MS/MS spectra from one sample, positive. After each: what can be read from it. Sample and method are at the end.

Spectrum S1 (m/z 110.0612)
65.0384(0.02) C5H5+
66.0459(0.01)
67.0415(0.01)
79.0417(0.04)
80.0494(0.39) C5H6N+
81.0531(0.02)
82.0650(0.01)
83.0491(0.01)
92.0496(0.09) C6H6N+
93.0574(0.50) C6H7N+•
94.0608(0.03)
95.0608(0.01)
108.0447(0.02)
110.0601(1.00) C6H8NO+ precursor
Identity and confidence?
Neutral formula C6H7NO ([M+H]+); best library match 3-pyridinemethanol, SMILES OCc1cccnc1. RT = 312 s

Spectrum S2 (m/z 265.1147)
80.0499(0.02)
81.0447(0.09) C4H5N2+
97.9689(0.02)
110.0717(0.01)
122.0716(1.00) C6H8N3+
123.0754(0.03)
126.0366(0.01)
144.0481(0.18) C6H10NOS+
169.9356(0.02)
183.0359(0.05)
218.9454(0.02)
218.9849(0.01)
249.1358(0.02)
263.0994(0.11)
Annotation?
The ion is C12H17N4OS+. Confidence 1.00. RT = 263 s

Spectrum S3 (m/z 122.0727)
54.0333(0.02)
68.0491(0.01)
77.0058(0.01)
80.0491(0.18) C5H6N+
80.9473(0.01)
81.0448(1.00) C4H5N2+
82.0477(0.05)
95.0605(0.02)
105.0441(0.01)
107.0607(0.01)
122.0714(0.18) C6H8N3+ precursor
Annotation?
The ion is C6H8N3+. Confidence 1.00. RT = 300 s

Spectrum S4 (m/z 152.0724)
79.0542(0.23) C6H7+
80.0494(0.06) C5H6N+
81.0574(0.10)
94.0653(0.05) C6H8N+
96.0809(0.06) C6H10N+
105.0447(0.18)
106.0654(0.15) C7H8N+
109.0516(0.05)
124.0760(0.10) C7H10NO+
133.0508(0.29)
134.0602(1.00) C8H8NO+
135.0634(0.09)
150.0776(0.25)
152.0707(0.05) C8H10NO2+ precursor
Annotation?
The ion is C8H10NO2+. Confidence 1.00. RT = 348 s

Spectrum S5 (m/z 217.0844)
56.0495(0.04)
70.0653(0.07) C4H8N+
74.0601(0.03)
84.0817(0.02)
99.0917(0.02)
102.0552(1.00) C4H8NO2+
103.0590(0.03)
110.0600(0.07) C6H8NO+
114.0549(0.03)
120.9655(0.02)
130.0733(0.02)
143.0818(0.13) C6H11N2O2+
187.1218(0.02)
189.0868(0.15) C7H13N2O4+
Identity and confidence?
Likely formula C8H12N2O5 ([M+H]+, ion C8H13N2O5+). Likely class: Carboxylic acids and derivatives. Confidence 0.93. RT = 319 s.
Candidates, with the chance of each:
- 0.39 2-[4-(carboxymethyl)-3-oxopiperazin-1-yl]acetic acid, O=C(O)CN1CCN(CC(=O)O)C(=O)C1 as [M+H]+
- 0.10 Ethylenediaminetriacetic acid, O=C(O)CNCCN(CC(=O)O)CC(=O)O as [M+H-H2O]+
- 0.51 none of these

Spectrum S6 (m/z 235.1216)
70.0651(0.21) C4H8N+
82.0526(0.08)
83.0602(0.03)
110.0714(0.77) C5H8N3+
111.0747(0.04)
121.0400(0.02)
138.0664(0.04) C6H8N3O+
162.1028(0.12) C9H12N3+
166.0613(0.07) C7H8N3O2+
190.0977(0.02)
207.1244(0.15) C10H15N4O+
217.1087(0.11) C11H13N4O+
218.0929(0.03)
235.1194(1.00) C11H15N4O2+ precursor
Best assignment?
Cyclo(his-pro), O=C1C(Cc2cnc[nH]2)N=C(O)C2CCCN12 or a close isomer (C11H14N4O2, [M+H]+). Confidence 0.90. RT = 348 s.
Candidates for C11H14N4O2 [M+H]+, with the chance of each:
- 0.43 Cyclo(his-pro), O=C1C(Cc2cnc[nH]2)N=C(O)C2CCCN12
- 0.57 none of these

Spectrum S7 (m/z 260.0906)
70.0648(0.04) C4H8N+
84.0807(0.05) C5H10N+
98.9849(0.06)
110.0606(0.07) C6H8NO+
123.0191(0.11) C5H3N2O2+
123.0441(0.14) C7H7O2+
153.0298(0.19) C6H5N2O3+
195.0380(0.05)
207.0407(0.63) C9H7N2O4+
208.0426(0.06)
224.0674(0.06) C9H10N3O4+
225.0513(1.00) C9H9N2O5+
226.0538(0.12)
243.0616(0.57) C9H11N2O6+
What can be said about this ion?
Pyrazofurin, NC(=O)c1n[nH]c(C2OC(CO)C(O)C2O)c1O; C9H13N3O6, [M+H]+. No standard was run. Confidence 1.00. RT = 345 s.
Candidates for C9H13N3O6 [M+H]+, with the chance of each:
- 1.00 Pyrazofurin, NC(=O)c1n[nH]c(C2OC(CO)C(O)C2O)c1O
- 0.00 none of these

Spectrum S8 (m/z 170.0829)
79.0543(0.03) C6H7+
81.0573(0.02)
96.0811(0.02) C6H10N+
105.0451(0.01)
106.0653(0.03) C7H8N+
107.0495(0.06)
123.0683(0.02)
124.0760(0.11) C7H10NO+
134.0602(1.00) C8H8NO+
135.0637(0.09)
152.0710(0.45) C8H10NO2+
153.0746(0.05)
What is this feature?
[M+H]+, C8H11NO3, Oc1c(C)ncc(CO)c1CO, pyridoxine [level 2]. RT = 350 s

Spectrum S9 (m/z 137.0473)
77.0388(0.08)
79.0214(0.09)
82.0397(0.14) C3H4N3+
91.0545(0.31)
93.0702(0.15)
94.0403(0.23) C4H4N3+
103.0546(0.14)
105.0448(0.13)
110.0352(0.57) C4H4N3O+
119.0355(0.53) C5H3N4+
120.0808(0.19)
121.0649(0.10)
122.0600(0.08)
137.0459(1.00) C5H5N4O+ precursor
Identity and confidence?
The ion is C5H5N4O+. May be an in-source fragment. Confidence 1.00. RT = 354 s

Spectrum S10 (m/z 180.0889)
57.0328(0.09) C3H5O+
60.0439(0.11) C2H6NO+
68.0488(0.22) C4H6N+
76.0394(0.47) C2H6NO2+
82.0649(0.05) C5H8N+
86.0602(0.07) C4H8NO+
88.0394(1.00) C3H6NO2+
98.0599(0.08) C5H8NO+
99.0184(0.06)
102.0559(0.10) C4H8NO2+
114.0553(0.13) C5H8NO2+
116.0718(0.07) C5H10NO2+
121.0652(0.15)
134.0814(0.14) C5H12NO3+
Annotation?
Likely formula C6H13NO5 ([M+H]+, ion C6H14NO5+). Confidence 1.00. RT = 305 s.
Candidates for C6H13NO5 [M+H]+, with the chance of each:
- 0.49 Tricine, O=C(O)CNC(CO)(CO)CO
- 0.08 2-(2,3,4-trihydroxybutylamino)acetic acid, O=C(O)CNCC(O)C(O)CO
- 0.43 none of these

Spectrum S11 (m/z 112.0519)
67.0288(0.05) C3H3N2+
68.0132(0.11) C3H2NO+
69.0447(0.20) C3H5N2+
70.0654(0.02)
71.0239(0.02) C2H3N2O+
81.0448(0.02)
82.0524(0.02)
83.0604(0.04)
93.0572(0.05)
94.0398(0.20) C4H4N3+
95.0241(1.00) C4H3N2O+
96.0276(0.07)
110.0601(0.04)
112.0507(0.62) C4H6N3O+ precursor
Annotation?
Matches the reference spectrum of Cytosine. Formula C4H5N3O, ion [M+H]+, structure c1cnc(=O)[nH]c1N. RT = 306 s

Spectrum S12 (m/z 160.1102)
55.0546(0.04) C4H7+
56.0499(0.04)
59.0493(0.04) C3H7O+
60.0556(0.11)
70.0652(0.10) C4H8N+
82.0653(0.22) C5H8N+
83.0493(0.28) C5H7O+
84.0529(0.04)
84.9602(0.04)
100.0758(1.00) C5H10NO+
101.0599(0.77) C5H9O2+
112.0876(0.10) C5H10N3+
118.0864(0.04)
160.1087(0.14) C6H14N3O2+ precursor
Which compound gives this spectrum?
Likely formula C6H13N3O2 ([M+H]+, ion C6H14N3O2+). Confidence 0.96. RT = 355 s.
Candidates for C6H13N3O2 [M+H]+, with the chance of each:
- 0.31 delta-guanidinovaleric acid, N=C(N)NCCCCC(=O)O
- 0.69 none of these

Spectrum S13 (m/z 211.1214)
70.0649(0.05) C4H8N+
71.0489(0.04) C4H7O+
81.0447(0.50) C4H5N2+
82.0480(0.03)
97.0286(0.05) C5H5O2+
99.0439(0.07) C5H7O2+
122.0714(0.38) C6H8N3+
123.0782(0.06) C6H9N3+•
139.0980(0.31) C6H11N4+
145.0503(0.04) C7H5N4+
149.0816(0.04) C7H9N4+
165.1142(0.16) C8H13N4+
193.1098(0.03) C9H13N4O+
211.1192(1.00) C9H15N4O2+ precursor
What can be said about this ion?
Likely formula C9H14N4O2 ([M+H]+, ion C9H15N4O2+). Confidence 0.92. RT = 342 s.
Candidates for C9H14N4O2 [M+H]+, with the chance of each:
- 0.19 Cc1ncc(CNC(=O)C(C)O)c(N)n1 (in silico)
- 0.81 none of these

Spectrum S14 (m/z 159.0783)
60.0443(0.05) C2H6NO+
72.0443(0.49) C3H6NO+
73.0470(0.04)
82.0290(0.05)
83.0603(1.00) C4H7N2+
84.0445(0.39) C4H6NO+
84.0628(0.05)
95.0603(0.18) C5H7N2+
96.0443(0.10) C5H6NO+
100.0396(0.04) C4H6NO2+
113.0710(0.92) C5H9N2O+
114.0747(0.07)
117.0662(0.04) C4H9N2O2+
159.0766(0.24) C6H11N2O3+ precursor
Best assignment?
Tentative: 5-hydroxyectoine (C6H10N2O3, [M+H]+), CC1=NC(C(=O)O)C(O)CN1, or a close isomer. RT = 306 s

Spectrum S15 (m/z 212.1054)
70.0649(0.11) C4H8N+
84.9591(0.02)
86.0956(0.02)
110.0600(0.02)
114.9720(0.03)
124.9672(0.02)
125.0710(1.00) C6H9N2O+
126.0738(0.04)
153.0664(0.18) C7H9N2O2+
154.0711(0.02)
166.0976(0.01)
187.1236(0.04)
195.0769(1.00) C9H11N2O3+
196.0797(0.10)
Best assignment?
Likely formula C9H13N3O3 ([M+H]+, ion C9H14N3O3+). Confidence 0.92. RT = 362 s.
Candidates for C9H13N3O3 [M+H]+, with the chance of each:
- 0.21 NC(=O)CC1NC(=O)C2CCCN2C1=O (in silico)
- 0.79 none of these

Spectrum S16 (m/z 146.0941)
60.0550(0.06)
69.0337(0.17) C4H5O+
70.0650(0.06) C4H8N+
74.0237(0.29) C2H4NO2+
81.0698(0.05)
83.0604(0.07) C4H7N2+
85.0847(0.05)
86.0600(1.00) C4H8NO+
87.0438(0.86) C4H7O2+
88.0394(0.08) C3H6NO2+
88.0477(0.08)
111.0551(0.08) C5H7N2O+
128.0825(0.05) C5H10N3O+
146.0921(0.09) C5H12N3O2+ precursor
Which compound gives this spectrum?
Likely formula C5H11N3O2 ([M+H]+, ion C5H12N3O2+). Confidence 0.91. RT = 336 s.
Candidates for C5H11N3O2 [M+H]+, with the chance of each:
- 0.37 4-guanidinobutanoic acid, NC(N)=NCCCC(=O)O
- 0.09 4-(hydrazinylmethylideneamino)butanoic acid, NN=CNCCCC(=O)O
- 0.54 none of these

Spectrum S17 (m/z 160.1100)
60.0551(0.13)
70.0650(0.24) C4H8N+
71.0483(0.04)
81.0333(0.03)
82.0650(0.06) C5H8N+
83.0491(0.19) C5H7O+
98.0601(1.00) C5H8NO+
99.0442(0.06) C5H7O2+
99.0636(0.08)
100.0755(0.51) C5H10NO+
101.0600(0.63) C5H9O2+
116.0719(0.05) C5H10NO2+
140.0825(0.10)
158.0926(0.47)
Identity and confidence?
Likely formula C6H13N3O2 ([M+H]+, ion C6H14N3O2+). Confidence 0.92. RT = 321 s.
Candidates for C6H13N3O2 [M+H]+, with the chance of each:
- 0.07 2-(4-hydroxy-5-oxopentyl)guanidine, NC(N)=NCCCC(O)C=O
- 0.05 delta-guanidinovaleric acid, N=C(N)NCCCCC(=O)O
- 0.88 none of these

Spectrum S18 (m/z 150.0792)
77.0388(0.04)
79.0540(0.12)
81.0570(0.10)
92.0244(0.16) C4H2N3+
96.0811(0.04)
105.0449(0.08)
106.0406(0.05) C5H4N3+
106.0652(0.07)
108.0558(0.13) C5H6N3+
109.0512(0.13) C4H5N4+
124.0762(0.07)
133.0510(1.00) C6H5N4+
134.0602(0.75)
150.0776(0.74) C6H8N5+ precursor
What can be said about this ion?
Likely formula C6H7N5 ([M+H]+, ion C6H8N5+). Confidence 0.92. RT = 347 s.
Candidates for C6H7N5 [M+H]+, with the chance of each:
- 0.12 2-methyl-9H-purin-6-amine, Cc1nc(N)c2nc[nH]c2n1
- 0.88 none of these

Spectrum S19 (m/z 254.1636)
69.0334(0.02)
70.0650(0.02)
98.0602(0.03)
110.0714(0.03)
125.0712(0.04)
136.0620(0.04)
137.0460(0.22) C5H5N4O+
167.1181(0.08) C9H15N2O+
194.1292(0.11) C10H16N3O+
195.1131(1.00) C10H15N2O2+
196.1164(0.12)
197.1286(0.07) C10H17N2O2+
237.1351(0.02)
254.1616(0.15) C11H20N5O2+ precursor
What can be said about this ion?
Likely formula C11H19N5O2 ([M+H]+, ion C11H20N5O2+). Confidence 0.98. RT = 352 s.
Candidates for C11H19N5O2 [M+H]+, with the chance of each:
- 0.32 Verpacamide A, NC(N)=NCCCC1NC(=O)C2CCCN2C1=O
- 0.68 none of these

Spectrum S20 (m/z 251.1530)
69.0335(0.05) C4H5O+
82.0525(0.05)
86.0965(0.15) C5H12N+
110.0714(0.73) C5H8N3+
136.0619(0.09)
137.0461(0.44) C5H5N4O+
166.0616(0.10) C7H8N3O2+
167.1184(0.07) C9H15N2O+
178.1343(0.21) C10H16N3+
194.1292(0.11) C10H16N3O+
195.1132(1.00) C10H15N2O2+
223.1557(0.11) C11H19N4O+
234.1241(0.07) C12H16N3O2+
251.1508(0.31) C12H19N4O2+ precursor
What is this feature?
Likely formula C12H18N4O2 ([M+H]+, ion C12H19N4O2+). Confidence 0.83. RT = 354 s.
Candidates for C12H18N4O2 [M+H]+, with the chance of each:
- 0.37 Cyclo(histidyl-leucyl), CC(C)CC1NC(=O)C(Cc2cnc[nH]2)NC1=O
- 0.63 none of these

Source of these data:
Sample origin: Nocardia
Mass spectrometer: maXis
Study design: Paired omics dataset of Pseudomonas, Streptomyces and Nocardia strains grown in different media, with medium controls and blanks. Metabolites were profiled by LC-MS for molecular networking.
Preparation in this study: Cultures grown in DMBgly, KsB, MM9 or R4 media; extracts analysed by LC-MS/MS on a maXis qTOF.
Medium: MM9
Strain: IFM0406
Study: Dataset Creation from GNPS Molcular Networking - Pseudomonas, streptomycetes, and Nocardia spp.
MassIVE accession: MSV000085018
